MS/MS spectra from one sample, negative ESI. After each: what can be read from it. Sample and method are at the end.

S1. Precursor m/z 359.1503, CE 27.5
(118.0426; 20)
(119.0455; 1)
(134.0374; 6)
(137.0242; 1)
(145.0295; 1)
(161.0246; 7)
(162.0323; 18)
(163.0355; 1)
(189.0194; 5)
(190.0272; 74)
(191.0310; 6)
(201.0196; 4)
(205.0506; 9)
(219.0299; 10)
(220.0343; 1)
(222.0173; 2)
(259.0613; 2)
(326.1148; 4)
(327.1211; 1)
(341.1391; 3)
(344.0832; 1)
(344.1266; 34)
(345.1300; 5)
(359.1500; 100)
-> Composition C20H23O6-; not identified further. Class: Coumarins and derivatives. (p = 1.00).
Fragment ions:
- 359.1500 = C20H23O6- (precursor)
- 344.1266 = C19H20O6-•
- 341.1391 = C20H21O5- (loss of H2O)
- 219.0299 = C11H7O5-
- 205.0506 = C11H9O4-
- 190.0272 = C10H6O4-•
- 162.0323 = C9H6O3-•
- 161.0246 = C9H5O3-
- 118.0426 = C8H6O-•

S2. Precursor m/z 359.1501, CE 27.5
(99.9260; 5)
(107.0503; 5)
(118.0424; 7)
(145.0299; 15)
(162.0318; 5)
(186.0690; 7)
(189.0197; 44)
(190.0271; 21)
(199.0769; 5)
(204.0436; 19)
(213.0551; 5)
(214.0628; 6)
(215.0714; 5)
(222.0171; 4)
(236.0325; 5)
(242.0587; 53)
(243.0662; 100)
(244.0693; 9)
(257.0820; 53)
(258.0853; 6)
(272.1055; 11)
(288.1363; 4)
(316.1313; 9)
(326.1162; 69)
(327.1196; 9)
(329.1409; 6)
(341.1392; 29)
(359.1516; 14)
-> Composition C20H23O6-; not identified further. (p = 1.00).
Fragment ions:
- 359.1516 = C20H23O6- (precursor)
- 341.1392 = C20H21O5- (loss of H2O)
- 329.1409 = C19H21O5- (loss of CH2O)
- 326.1162 = C19H18O5-•
- 272.1055 = C16H16O4-•
- 257.0820 = C15H13O4-
- 243.0662 = C14H11O4-
- 242.0587 = C14H10O4-•
- 215.0714 = C13H11O3-
- 213.0551 = C13H9O3-
- 204.0436 = C11H8O4-•
- 199.0769 = C13H11O2-
- 190.0271 = C10H6O4-•
- 145.0299 = C9H5O2-
- 107.0503 = C7H7O-

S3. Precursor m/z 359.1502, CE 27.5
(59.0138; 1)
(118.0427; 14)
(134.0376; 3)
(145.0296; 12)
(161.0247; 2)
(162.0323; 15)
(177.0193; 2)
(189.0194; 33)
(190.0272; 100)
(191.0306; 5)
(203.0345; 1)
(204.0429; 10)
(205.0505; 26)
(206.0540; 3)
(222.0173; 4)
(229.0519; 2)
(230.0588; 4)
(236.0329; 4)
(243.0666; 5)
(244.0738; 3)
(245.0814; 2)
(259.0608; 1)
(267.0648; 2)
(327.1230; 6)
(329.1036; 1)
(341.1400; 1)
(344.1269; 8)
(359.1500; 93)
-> Composition C20H23O6-; not identified further. Class: Coumarins and derivatives. (p = 1.00).
Fragment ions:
- 359.1500 = C20H23O6- (precursor)
- 327.1230 = C19H19O5- (loss of CH4O)
- 243.0666 = C14H11O4-
- 205.0505 = C11H9O4-
- 204.0429 = C11H8O4-•
- 190.0272 = C10H6O4-•
- 162.0323 = C9H6O3-•
- 145.0296 = C9H5O2-
- 118.0427 = C8H6O-•

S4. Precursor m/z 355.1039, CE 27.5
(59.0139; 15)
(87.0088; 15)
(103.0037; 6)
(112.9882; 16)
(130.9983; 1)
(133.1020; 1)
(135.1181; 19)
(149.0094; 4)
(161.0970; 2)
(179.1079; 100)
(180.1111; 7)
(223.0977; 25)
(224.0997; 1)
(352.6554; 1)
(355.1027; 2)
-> Ion C16H19O9-, likely [M-H]- of C16H20O9; structure open. (p = 0.95).
Fragment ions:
- 355.1027 = C16H19O9- (precursor)
- 223.0977 = C12H15O4-
- 179.1079 = C11H15O2-
- 135.1181 = C10H15-
- 112.9882 = C4HO4-
- 103.0037 = C3H3O4-
- 87.0088 = C3H3O3-
- 59.0139 = C2H3O2-

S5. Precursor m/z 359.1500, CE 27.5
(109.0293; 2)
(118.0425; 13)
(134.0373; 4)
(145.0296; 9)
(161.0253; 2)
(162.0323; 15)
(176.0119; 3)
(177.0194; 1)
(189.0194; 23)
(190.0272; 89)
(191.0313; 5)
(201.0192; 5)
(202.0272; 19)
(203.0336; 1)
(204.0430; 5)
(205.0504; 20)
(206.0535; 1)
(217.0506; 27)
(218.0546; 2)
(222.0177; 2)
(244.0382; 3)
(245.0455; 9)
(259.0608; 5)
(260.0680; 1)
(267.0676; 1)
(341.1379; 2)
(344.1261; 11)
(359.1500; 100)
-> Composition C20H23O6-; not identified further. Class: Coumarins and derivatives. (p = 1.00).
Fragment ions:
- 359.1500 = C20H23O6- (precursor)
- 344.1261 = C19H20O6-•
- 259.0608 = C14H11O5-
- 245.0455 = C13H9O5-
- 217.0506 = C12H9O4-
- 205.0504 = C11H9O4-
- 202.0272 = C11H6O4-•
- 190.0272 = C10H6O4-•
- 162.0323 = C9H6O3-•
- 145.0296 = C9H5O2-
- 118.0425 = C8H6O-•

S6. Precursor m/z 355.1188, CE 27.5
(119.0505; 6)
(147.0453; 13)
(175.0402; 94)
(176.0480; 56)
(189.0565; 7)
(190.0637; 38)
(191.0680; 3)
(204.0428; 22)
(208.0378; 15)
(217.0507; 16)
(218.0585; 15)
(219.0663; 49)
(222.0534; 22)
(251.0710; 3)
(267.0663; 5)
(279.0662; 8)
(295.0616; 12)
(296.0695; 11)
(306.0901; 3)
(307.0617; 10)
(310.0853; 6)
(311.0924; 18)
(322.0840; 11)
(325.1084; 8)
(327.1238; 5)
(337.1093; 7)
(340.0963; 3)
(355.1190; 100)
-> Composition C20H19O6-; not identified further. (p = 1.00).
Fragment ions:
- 355.1190 = C20H19O6- (precursor)
- 337.1093 = C20H17O5- (loss of H2O)
- 327.1238 = C19H19O5- (loss of CO)
- 325.1084 = C19H17O5- (loss of CH2O)
- 322.0840 = C19H14O5-•
- 311.0924 = C18H15O5- (loss of C2H4O)
- 307.0617 = C18H11O5- (loss of C2H8O)
- 296.0695 = C17H12O5-•
- 295.0616 = C17H11O5- (loss of C3H8O)
- 279.0662 = C17H11O4- (loss of C3H8O2)
- 267.0663 = C16H11O4- (loss of C4H8O2)
- 222.0534 = C11H10O5-•
- 219.0663 = C12H11O4-
- 218.0585 = C12H10O4-•
- 217.0507 = C12H9O4-
- 208.0378 = C10H8O5-•
- 204.0428 = C11H8O4-•
- 190.0637 = C11H10O3-•
- 189.0565 = C11H9O3-
- 176.0480 = C10H8O3-•
- 175.0402 = C10H7O3-
- 147.0453 = C9H7O2-
- 119.0505 = C8H7O-

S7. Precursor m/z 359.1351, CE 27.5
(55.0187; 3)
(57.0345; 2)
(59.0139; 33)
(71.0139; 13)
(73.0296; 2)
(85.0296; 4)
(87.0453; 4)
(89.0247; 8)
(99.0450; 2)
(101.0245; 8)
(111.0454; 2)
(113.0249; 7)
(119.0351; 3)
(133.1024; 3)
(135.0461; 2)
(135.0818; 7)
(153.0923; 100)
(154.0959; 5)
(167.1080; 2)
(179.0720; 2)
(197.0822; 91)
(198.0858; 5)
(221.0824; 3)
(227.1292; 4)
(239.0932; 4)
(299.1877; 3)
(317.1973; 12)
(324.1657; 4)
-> Ion C16H23O9-, likely [M-H]- of C16H24O9; structure open. (p = 0.98).
Fragment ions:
- 227.1292 = C12H19O4-
- 197.0822 = C10H13O4-
- 153.0923 = C9H13O2-
- 135.0818 = C9H11O-
- 113.0249 = C5H5O3-
- 101.0245 = C4H5O3-
- 89.0247 = C3H5O3-
- 87.0453 = C4H7O2-
- 85.0296 = C4H5O2-
- 71.0139 = C3H3O2-
- 59.0139 = C2H3O2-

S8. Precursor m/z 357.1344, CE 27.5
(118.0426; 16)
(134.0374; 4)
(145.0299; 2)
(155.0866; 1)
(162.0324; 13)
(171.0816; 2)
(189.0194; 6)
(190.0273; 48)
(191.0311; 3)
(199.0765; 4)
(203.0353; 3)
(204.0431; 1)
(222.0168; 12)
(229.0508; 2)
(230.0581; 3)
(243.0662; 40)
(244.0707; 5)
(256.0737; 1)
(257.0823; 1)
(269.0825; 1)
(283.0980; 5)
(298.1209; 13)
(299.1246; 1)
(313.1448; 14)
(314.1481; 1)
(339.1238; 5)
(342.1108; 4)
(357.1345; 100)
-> Composition C20H21O6-; not identified further. (p = 1.00).
Fragment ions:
- 357.1345 = C20H21O6- (precursor)
- 339.1238 = C20H19O5- (loss of H2O)
- 313.1448 = C19H21O4- (loss of CO2)
- 298.1209 = C18H18O4-•
- 283.0980 = C17H15O4- (loss of C3H6O2)
- 243.0662 = C14H11O4-
- 229.0508 = C13H9O4-
- 222.0168 = C10H6O6-•
- 203.0353 = C11H7O4-
- 199.0765 = C13H11O2-
- 190.0273 = C10H6O4-•
- 171.0816 = C12H11O-
- 162.0324 = C9H6O3-•
- 145.0299 = C9H5O2-
- 118.0426 = C8H6O-•

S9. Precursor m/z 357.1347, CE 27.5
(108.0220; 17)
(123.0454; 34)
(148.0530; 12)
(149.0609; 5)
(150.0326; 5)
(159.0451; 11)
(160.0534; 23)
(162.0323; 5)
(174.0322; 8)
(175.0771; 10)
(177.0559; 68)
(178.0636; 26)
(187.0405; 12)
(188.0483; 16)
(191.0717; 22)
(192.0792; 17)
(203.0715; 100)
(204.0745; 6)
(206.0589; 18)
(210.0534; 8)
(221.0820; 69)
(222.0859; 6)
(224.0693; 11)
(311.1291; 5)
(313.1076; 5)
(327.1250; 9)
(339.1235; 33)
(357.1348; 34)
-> Composition C20H21O6-; not identified further. (p = 1.00).
Fragment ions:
- 357.1348 = C20H21O6- (precursor)
- 339.1235 = C20H19O5- (loss of H2O)
- 327.1250 = C19H19O5- (loss of CH2O)
- 313.1076 = C18H17O5- (loss of C2H4O)
- 311.1291 = C19H19O4- (loss of CH2O2)
- 224.0693 = C11H12O5-•
- 221.0820 = C12H13O4-
- 206.0589 = C11H10O4-•
- 203.0715 = C12H11O3-
- 192.0792 = C11H12O3-•
- 191.0717 = C11H11O3-
- 188.0483 = C11H8O3-•
- 187.0405 = C11H7O3-
- 178.0636 = C10H10O3-•
- 177.0559 = C10H9O3-
- 175.0771 = C11H11O2-
- 160.0534 = C10H8O2-•
- 159.0451 = C10H7O2-
- 149.0609 = C9H9O2-
- 148.0530 = C9H8O2-•
- 123.0454 = C7H7O2-
- 108.0220 = C6H4O2-•

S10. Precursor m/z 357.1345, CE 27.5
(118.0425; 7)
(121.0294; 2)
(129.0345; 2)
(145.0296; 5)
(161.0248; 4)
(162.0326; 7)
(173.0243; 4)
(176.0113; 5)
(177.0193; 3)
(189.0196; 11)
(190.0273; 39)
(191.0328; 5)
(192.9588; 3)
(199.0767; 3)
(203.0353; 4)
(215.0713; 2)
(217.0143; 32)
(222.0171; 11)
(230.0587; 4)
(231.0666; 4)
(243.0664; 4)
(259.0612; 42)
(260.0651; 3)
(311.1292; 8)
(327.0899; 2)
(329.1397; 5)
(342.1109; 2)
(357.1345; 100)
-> Composition C20H21O6-; not identified further. (p = 0.99).
Fragment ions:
- 357.1345 = C20H21O6- (precursor)
- 329.1397 = C19H21O5- (loss of CO)
- 311.1292 = C19H19O4- (loss of CH2O2)
- 259.0612 = C14H11O5- (loss of C6H10O)
- 243.0664 = C14H11O4-
- 231.0666 = C13H11O4-
- 222.0171 = C10H6O6-•
- 215.0713 = C13H11O3-
- 203.0353 = C11H7O4-
- 199.0767 = C13H11O2-
- 190.0273 = C10H6O4-•
- 177.0193 = C9H5O4-
- 162.0326 = C9H6O3-•
- 161.0248 = C9H5O3-
- 145.0296 = C9H5O2-
- 129.0345 = C9H5O-
- 121.0294 = C7H5O2-
- 118.0425 = C8H6O-•

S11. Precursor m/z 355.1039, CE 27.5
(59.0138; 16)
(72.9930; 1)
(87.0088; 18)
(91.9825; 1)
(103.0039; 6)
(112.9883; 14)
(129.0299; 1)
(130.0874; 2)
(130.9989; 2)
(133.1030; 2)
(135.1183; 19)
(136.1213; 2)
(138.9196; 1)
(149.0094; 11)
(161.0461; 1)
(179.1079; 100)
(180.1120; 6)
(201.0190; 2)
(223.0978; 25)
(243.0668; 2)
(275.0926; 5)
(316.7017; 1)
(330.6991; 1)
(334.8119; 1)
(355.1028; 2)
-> Ion C16H19O9-, likely [M-H]- of C16H20O9; structure open. (p = 0.95).
Fragment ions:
- 355.1028 = C16H19O9- (precursor)
- 275.0926 = C15H15O5- (loss of CH4O4)
- 223.0978 = C12H15O4-
- 179.1079 = C11H15O2-
- 149.0094 = C4H5O6-
- 135.1183 = C10H15-
- 112.9883 = C4HO4-
- 103.0039 = C3H3O4-
- 87.0088 = C3H3O3-
- 59.0138 = C2H3O2-

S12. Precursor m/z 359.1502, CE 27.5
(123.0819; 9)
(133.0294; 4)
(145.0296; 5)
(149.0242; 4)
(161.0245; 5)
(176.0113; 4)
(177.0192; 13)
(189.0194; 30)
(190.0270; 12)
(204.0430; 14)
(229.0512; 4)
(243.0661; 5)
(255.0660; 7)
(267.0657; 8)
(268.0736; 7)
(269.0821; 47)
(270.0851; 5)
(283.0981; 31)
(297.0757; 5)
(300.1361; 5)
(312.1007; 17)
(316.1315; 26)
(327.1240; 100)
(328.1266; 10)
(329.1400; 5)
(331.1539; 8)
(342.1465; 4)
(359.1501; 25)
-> Composition C20H23O6-; not identified further. (p = 0.99).
Fragment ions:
- 359.1501 = C20H23O6- (precursor)
- 329.1400 = C19H21O5- (loss of CH2O)
- 327.1240 = C19H19O5- (loss of CH4O)
- 316.1315 = C18H20O5-•
- 312.1007 = C18H16O5-•
- 283.0981 = C17H15O4- (loss of C3H8O2)
- 269.0821 = C16H13O4- (loss of C4H10O2)
- 255.0660 = C15H11O4-
- 243.0661 = C14H11O4-
- 204.0430 = C11H8O4-•
- 190.0270 = C10H6O4-•
- 177.0192 = C9H5O4-
- 161.0245 = C9H5O3-
- 149.0242 = C8H5O3-
- 145.0296 = C9H5O2-
- 133.0294 = C8H5O2-
- 123.0819 = C8H11O-

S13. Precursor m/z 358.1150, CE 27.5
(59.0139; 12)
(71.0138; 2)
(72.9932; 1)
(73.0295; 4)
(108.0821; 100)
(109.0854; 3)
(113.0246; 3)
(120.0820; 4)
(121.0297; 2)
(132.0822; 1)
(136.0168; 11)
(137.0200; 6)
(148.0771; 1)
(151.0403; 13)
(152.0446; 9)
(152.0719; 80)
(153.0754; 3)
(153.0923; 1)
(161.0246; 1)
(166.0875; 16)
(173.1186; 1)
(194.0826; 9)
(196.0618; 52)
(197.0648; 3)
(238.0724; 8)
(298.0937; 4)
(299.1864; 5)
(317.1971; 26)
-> Ion C15H20NO9-, likely [M-H]- of C15H21NO9; structure open. (p = 0.96).
Fragment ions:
- 298.0937 = C13H16NO7- (loss of C2H4O2)
- 238.0724 = C11H12NO5-
- 196.0618 = C9H10NO4-
- 194.0826 = C10H12NO3-
- 166.0875 = C9H12NO2-
- 152.0719 = C8H10NO2-
- 151.0403 = C8H7O3-
- 136.0168 = C7H4O3-•
- 108.0821 = C7H10N-
- 73.0295 = C3H5O2-
- 59.0139 = C2H3O2-

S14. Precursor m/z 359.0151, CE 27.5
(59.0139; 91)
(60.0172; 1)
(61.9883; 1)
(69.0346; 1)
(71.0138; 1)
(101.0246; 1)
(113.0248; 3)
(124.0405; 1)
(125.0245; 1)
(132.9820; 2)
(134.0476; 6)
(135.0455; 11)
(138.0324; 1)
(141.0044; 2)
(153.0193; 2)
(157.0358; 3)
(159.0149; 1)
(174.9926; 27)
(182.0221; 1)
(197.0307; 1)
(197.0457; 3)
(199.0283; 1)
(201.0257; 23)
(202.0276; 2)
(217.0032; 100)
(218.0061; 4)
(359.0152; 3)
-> Not annotated.

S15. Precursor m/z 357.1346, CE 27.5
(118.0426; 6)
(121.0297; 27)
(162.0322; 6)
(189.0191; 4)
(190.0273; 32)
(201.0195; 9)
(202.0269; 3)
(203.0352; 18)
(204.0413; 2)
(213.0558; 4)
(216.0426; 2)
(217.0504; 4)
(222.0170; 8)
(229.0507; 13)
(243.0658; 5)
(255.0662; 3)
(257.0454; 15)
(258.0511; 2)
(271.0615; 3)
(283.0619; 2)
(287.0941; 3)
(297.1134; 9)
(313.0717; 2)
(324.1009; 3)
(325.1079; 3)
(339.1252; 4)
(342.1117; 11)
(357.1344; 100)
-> Composition C20H21O6-; not identified further. (p = 0.99).
Fragment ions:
- 357.1344 = C20H21O6- (precursor)
- 342.1117 = C19H18O6-•
- 339.1252 = C20H19O5- (loss of H2O)
- 325.1079 = C19H17O5- (loss of CH4O)
- 324.1009 = C19H16O5-•
- 313.0717 = C17H13O6- (loss of C3H8)
- 297.1134 = C18H17O4- (loss of C2H4O2)
- 287.0941 = C16H15O5- (loss of C4H6O)
- 283.0619 = C16H11O5- (loss of C4H10O)
- 271.0615 = C15H11O5- (loss of C5H10O)
- 257.0454 = C14H9O5-
- 255.0662 = C15H11O4-
- 243.0658 = C14H11O4-
- 229.0507 = C13H9O4-
- 222.0170 = C10H6O6-•
- 217.0504 = C12H9O4-
- 213.0558 = C13H9O3-
- 203.0352 = C11H7O4-
- 190.0273 = C10H6O4-•
- 162.0322 = C9H6O3-•
- 121.0297 = C7H5O2-
- 118.0426 = C8H6O-•

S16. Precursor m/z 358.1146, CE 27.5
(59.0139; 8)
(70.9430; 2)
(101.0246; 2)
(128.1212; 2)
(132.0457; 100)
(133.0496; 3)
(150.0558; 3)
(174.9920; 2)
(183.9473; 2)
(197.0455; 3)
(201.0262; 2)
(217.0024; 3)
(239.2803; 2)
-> Ion C15H20NO9-, likely [M+HCOO]- of C14H19NO7; structure open. Class: Organooxygen compounds. (p = 0.97).
Fragment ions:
- 132.0457 = C8H6NO-
- 59.0139 = C2H3O2-
Possible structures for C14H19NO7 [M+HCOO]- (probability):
- Menisdaurin, N#CC=C1C=CC(O)CC1OC1OC(CO)C(O)C(O)C1O, p=0.48
- N#CC(OC1OC(CO)C(O)C(O)C1O)C1=CCC(O)C=C1, p=0.03
- none of these, p=0.49

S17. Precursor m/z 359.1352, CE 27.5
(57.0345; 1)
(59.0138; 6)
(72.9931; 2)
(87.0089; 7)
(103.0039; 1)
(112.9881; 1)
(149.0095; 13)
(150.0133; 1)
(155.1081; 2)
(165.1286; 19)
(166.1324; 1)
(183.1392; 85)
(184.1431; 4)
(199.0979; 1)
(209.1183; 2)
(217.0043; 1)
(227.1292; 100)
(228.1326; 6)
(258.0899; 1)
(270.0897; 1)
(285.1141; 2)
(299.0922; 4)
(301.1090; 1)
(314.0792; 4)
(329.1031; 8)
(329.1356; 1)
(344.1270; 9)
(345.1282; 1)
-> Ion C16H23O9-, likely [M-H]- of C16H24O9; structure open. Class: Carboxylic acids and derivatives. (p = 0.99).
Fragment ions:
- 227.1292 = C12H19O4-
- 183.1392 = C11H19O2-
- 165.1286 = C11H17O-
- 149.0095 = C4H5O6-
- 87.0089 = C3H3O3-
- 59.0138 = C2H3O2-

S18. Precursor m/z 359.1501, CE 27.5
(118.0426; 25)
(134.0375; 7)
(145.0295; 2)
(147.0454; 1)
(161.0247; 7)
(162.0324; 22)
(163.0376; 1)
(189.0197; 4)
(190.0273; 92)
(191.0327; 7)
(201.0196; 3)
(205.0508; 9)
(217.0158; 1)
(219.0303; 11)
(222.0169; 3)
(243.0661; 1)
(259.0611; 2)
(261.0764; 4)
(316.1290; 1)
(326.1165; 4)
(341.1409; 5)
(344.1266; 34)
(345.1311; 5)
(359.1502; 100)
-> Composition C20H23O6-; not identified further. Class: Coumarins and derivatives. (p = 1.00).
Fragment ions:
- 359.1502 = C20H23O6- (precursor)
- 344.1266 = C19H20O6-•
- 341.1409 = C20H21O5- (loss of H2O)
- 261.0764 = C14H13O5- (loss of C6H10O)
- 219.0303 = C11H7O5-
- 205.0508 = C11H9O4-
- 190.0273 = C10H6O4-•
- 162.0324 = C9H6O3-•
- 161.0247 = C9H5O3-
- 118.0426 = C8H6O-•

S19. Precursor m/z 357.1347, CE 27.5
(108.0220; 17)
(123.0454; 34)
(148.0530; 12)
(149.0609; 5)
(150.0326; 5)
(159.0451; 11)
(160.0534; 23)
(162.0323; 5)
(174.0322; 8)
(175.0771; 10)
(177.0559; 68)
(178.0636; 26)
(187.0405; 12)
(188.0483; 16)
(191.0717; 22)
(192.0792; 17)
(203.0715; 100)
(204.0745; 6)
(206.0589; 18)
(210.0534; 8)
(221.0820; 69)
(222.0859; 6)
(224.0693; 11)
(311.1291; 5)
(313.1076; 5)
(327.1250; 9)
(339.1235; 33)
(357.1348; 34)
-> Composition C20H21O6-; not identified further. (p = 1.00).
Fragment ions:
- 357.1348 = C20H21O6- (precursor)
- 339.1235 = C20H19O5- (loss of H2O)
- 327.1250 = C19H19O5- (loss of CH2O)
- 313.1076 = C18H17O5- (loss of C2H4O)
- 311.1291 = C19H19O4- (loss of CH2O2)
- 224.0693 = C11H12O5-•
- 221.0820 = C12H13O4-
- 206.0589 = C11H10O4-•
- 203.0715 = C12H11O3-
- 192.0792 = C11H12O3-•
- 191.0717 = C11H11O3-
- 188.0483 = C11H8O3-•
- 187.0405 = C11H7O3-
- 178.0636 = C10H10O3-•
- 177.0559 = C10H9O3-
- 175.0771 = C11H11O2-
- 160.0534 = C10H8O2-•
- 159.0451 = C10H7O2-
- 149.0609 = C9H9O2-
- 148.0530 = C9H8O2-•
- 123.0454 = C7H7O2-
- 108.0220 = C6H4O2-•

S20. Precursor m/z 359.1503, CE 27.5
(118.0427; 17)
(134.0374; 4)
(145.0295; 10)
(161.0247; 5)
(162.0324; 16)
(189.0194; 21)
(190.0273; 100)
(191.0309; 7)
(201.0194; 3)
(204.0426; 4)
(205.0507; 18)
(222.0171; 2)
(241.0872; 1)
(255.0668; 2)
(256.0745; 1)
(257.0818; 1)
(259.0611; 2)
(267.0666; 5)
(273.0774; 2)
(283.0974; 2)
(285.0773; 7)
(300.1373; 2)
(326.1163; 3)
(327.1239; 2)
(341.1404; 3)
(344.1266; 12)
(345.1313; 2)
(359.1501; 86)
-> Composition C20H23O6-; not identified further. Class: Coumarins and derivatives. (p = 1.00).
Fragment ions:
- 359.1501 = C20H23O6- (precursor)
- 344.1266 = C19H20O6-•
- 285.0773 = C16H13O5- (loss of C4H10O)
- 205.0507 = C11H9O4-
- 190.0273 = C10H6O4-•
- 162.0324 = C9H6O3-•
- 161.0247 = C9H5O3-
- 145.0295 = C9H5O2-
- 118.0427 = C8H6O-•

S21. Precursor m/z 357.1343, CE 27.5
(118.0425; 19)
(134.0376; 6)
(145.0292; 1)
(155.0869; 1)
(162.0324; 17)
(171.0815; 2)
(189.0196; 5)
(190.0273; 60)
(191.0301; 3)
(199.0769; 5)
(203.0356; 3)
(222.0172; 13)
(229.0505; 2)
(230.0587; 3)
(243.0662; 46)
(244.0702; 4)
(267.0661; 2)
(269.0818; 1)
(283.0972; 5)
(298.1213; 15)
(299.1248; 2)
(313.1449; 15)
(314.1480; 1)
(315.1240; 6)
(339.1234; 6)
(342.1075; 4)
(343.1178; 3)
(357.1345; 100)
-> Composition C20H21O6-; not identified further. (p = 1.00).
Fragment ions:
- 357.1345 = C20H21O6- (precursor)
- 343.1178 = C19H19O6- (loss of CH2)
- 339.1234 = C20H19O5- (loss of H2O)
- 315.1240 = C18H19O5- (loss of C2H2O)
- 313.1449 = C19H21O4- (loss of CO2)
- 298.1213 = C18H18O4-•
- 283.0972 = C17H15O4- (loss of C3H6O2)
- 243.0662 = C14H11O4-
- 222.0172 = C10H6O6-•
- 203.0356 = C11H7O4-
- 199.0769 = C13H11O2-
- 190.0273 = C10H6O4-•
- 162.0324 = C9H6O3-•
- 118.0425 = C8H6O-•

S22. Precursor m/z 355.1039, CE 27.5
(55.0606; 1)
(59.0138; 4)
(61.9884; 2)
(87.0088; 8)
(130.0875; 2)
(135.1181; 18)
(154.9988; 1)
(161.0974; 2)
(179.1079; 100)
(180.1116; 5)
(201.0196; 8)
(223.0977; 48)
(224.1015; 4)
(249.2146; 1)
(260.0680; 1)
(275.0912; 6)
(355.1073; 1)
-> Ion C16H19O9-, likely [M-H]- of C16H20O9; structure open. (p = 0.93).
Fragment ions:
- 355.1073 = C16H19O9- (precursor)
- 223.0977 = C12H15O4-
- 179.1079 = C11H15O2-
- 135.1181 = C10H15-
- 87.0088 = C3H3O3-

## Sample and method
Species named by the depositors: Clematis chinensis
Instrument: Q Exactive
Title: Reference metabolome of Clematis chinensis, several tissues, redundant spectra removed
